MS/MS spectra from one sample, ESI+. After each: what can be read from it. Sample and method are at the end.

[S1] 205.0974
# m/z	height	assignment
84.9592	21
91.0546	14	C7H7+
115.0553	17
117.0700	21	C9H9+
118.0642	108	C8H8N+
130.0620	26
132.0826	17
133.0867	18
134.9603	15
142.0664	33
143.0744	30
144.0806	161	C10H10N+
145.0681	13
146.0595	484	C9H8NO+
147.0650	50
147.1020	20
158.9624	15
159.0958	35
160.0966	17
162.8650	23
170.0566	30
182.0612	30
186.0490	16
188.0715	999
188.8765	13
189.0758	105
205.0942	114
Annotation: Neutral formula C11H12N2O2 ([M+H]+); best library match Tryptophan, SMILES NC(Cc1c[nH]c2ccccc12)C(=O)O. Alternative with the same formula: O=C(O)CNCc1c[nH]c2ccccc12. Compound class: Organoheterocyclic compounds / Indoles and derivatives. Elutes at 2.1 min.

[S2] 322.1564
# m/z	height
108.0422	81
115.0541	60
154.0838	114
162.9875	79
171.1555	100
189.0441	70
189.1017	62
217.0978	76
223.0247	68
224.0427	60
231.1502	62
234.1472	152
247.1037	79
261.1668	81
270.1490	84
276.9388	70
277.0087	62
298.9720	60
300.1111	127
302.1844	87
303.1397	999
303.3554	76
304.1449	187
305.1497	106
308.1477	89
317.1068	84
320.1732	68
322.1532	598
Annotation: Unknown. Elutes at 2.4 min.

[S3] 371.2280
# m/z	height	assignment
87.0440	31
89.0599	939	C4H9O2+
90.0633	37
91.0751	15
107.0709	14
131.0720	20
133.0861	999
134.0898	68
175.0974	22
177.1123	533	C8H17O4+
178.1162	55
195.1252	13
221.1389	134	C10H21O5+
239.1485	29
265.1638	41	C12H25O6+
283.1761	70	C12H27O7+
284.1801	11
309.1911	13
327.2022	86	C14H31O8+
353.2184	14
371.2277	989	precursor
Annotation: The ion is C16H35O9+. Likely class: Organooxygen compounds. Estimated probability 0.99. Elutes at 2.7 min.

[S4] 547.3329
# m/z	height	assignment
87.0440	60	C4H7O2+
89.0599	582	C4H9O2+
90.0640	26
117.0915	14
131.0707	51	C6H11O3+
133.0862	837
134.0898	52
175.0967	44	C8H15O4+
177.1125	549	C8H17O4+
178.1157	50
219.1230	22
221.1387	182	C10H21O5+
222.1418	24
239.1489	13
265.1647	107	C12H25O6+
266.1683	18
283.1760	27
309.1911	77	C14H29O7+
327.2006	28
353.2175	47	C16H33O8+
371.2274	23
397.2433	29
415.2543	20
441.2692	24
459.2813	37	C20H43O11+
503.3054	56	C22H47O12+
504.3095	15
547.3326	999	precursor
Annotation: The ion is C24H51O13+. Likely class: Organooxygen compounds. Estimated probability 0.99. Elutes at 3.1 min.

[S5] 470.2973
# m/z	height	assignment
80.0539	79
89.0598	775	C4H9O2+
133.0862	999
146.0969	271
155.0983	181
171.1187	75
177.1144	402	C11H15NO+•
188.1064	84	C12H14NO+
197.1123	151
199.1261	113
215.1283	956	C11H19O4+
216.1335	131
219.1306	106
221.1340	244
241.1421	77	C13H21O4+
243.0556	95
279.1059	136
288.1635	84
341.8628	111
374.2402	86
402.1224	79
435.2626	314
436.2585	102
437.2611	90
451.7500	122
453.2695	219	C21H41O10+
467.2393	102
470.2935	298	precursor
Annotation: The ion is C21H44NO10+. Estimated probability 0.95. Elutes at 3.9 min.

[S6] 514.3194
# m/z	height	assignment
87.0448	231	C4H7O2+
89.0598	851	C4H9O2+
102.0689	498
124.0797	503
125.0965	180	C8H13O+
133.0855	999
144.0733	211
146.0951	180
155.1017	186
166.0947	260
168.1105	186
175.0938	173
177.1127	779	C8H17O4+
188.1016	157
199.1306	144
215.1280	734	C11H19O4+
216.1316	225
221.1375	557	C10H21O5+
232.1312	128
243.1488	191
259.1594	283
265.1622	123
276.1597	234	C16H22NO3+
479.2835	391	C23H43O10+
497.2951	355	C23H45O11+
498.3035	119
503.2935	150
514.3176	366	precursor
Annotation: The ion is C23H48NO11+. Estimated probability 0.95. Elutes at 4.0 min.

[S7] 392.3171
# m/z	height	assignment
81.0711	48
109.1011	90	C8H13+
121.1016	94	C9H13+
135.1149	83
145.0996	69
147.1160	162	C11H15+
163.1458	51
175.1452	46
176.1541	61
193.1159	59
195.0952	61
215.1825	71
221.1553	52
229.1649	65
229.1944	64	C17H25+
236.0915	46
240.1835	46
247.1764	118
257.2383	49
261.1927	66
263.2000	83	C17H27O2+
275.2131	83
337.2219	51
357.2796	719	C24H37O2+
358.2811	176
374.3049	647	C24H40NO2+
375.3083	203
392.3172	999	precursor
Annotation: The ion is C24H42NO3+. Estimated probability 0.97. Elutes at 4.7 min.

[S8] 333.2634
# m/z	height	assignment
81.0711	100
83.0480	46	C5H7O+
95.0858	185	C7H11+
113.0954	193	C7H13O+
123.1144	107
127.1119	155	C8H15O+
133.1013	154
135.1157	79	C10H15+
137.0937	57
145.1221	49	C8H17O2+
149.0982	41
167.1087	68
169.1230	47	C10H17O2+
177.1290	52
181.1216	72	C11H17O2+
181.1586	55	C12H21O+
183.1388	62
187.1310	139
195.1349	72
199.1368	104
201.1486	100	C11H21O3+
203.1278	90	C10H19O4+
217.1437	70	C11H21O4+
261.2192	70	C18H29O+
279.2315	999	C18H31O2+
280.2373	259
297.2409	127	C18H33O3+
313.2209	43
Annotation: Likely formula C18H36O5 ([M+H]+, ion C18H37O5+). Likely class: Fatty Acyls. Estimated probability 0.96. Elutes at 4.9 min.
Ranked candidates for C18H36O5 [M+H]+: 10,11,12-trihydroxyoctadecanoic acid, CCCCCCC(O)C(O)C(O)CCCCCCCCC(=O)O: 0.09 | 9,11,12-trihydroxyoctadecanoic acid, CCCCCCC(O)C(O)CC(O)CCCCCCCC(=O)O: 0.04 | 9,10,12-trihydroxyoctadecanoic acid, CCCCCCC(O)CC(O)C(O)CCCCCCCC(=O)O: 0.04 | Isophloionolic acid, O=C(O)CCCCCCCC(O)C(O)CCCCCCCCO: 0.03 | something else: 0.80

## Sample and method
Organism or sample type: Homo sapiens
Mass spectrometer: maXis impact HD
Material: stool (fecal swab)
Method: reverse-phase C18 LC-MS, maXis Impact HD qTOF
Extract: 90% ethanol-water
Title: American Gut Phase 1 - Metabolomics
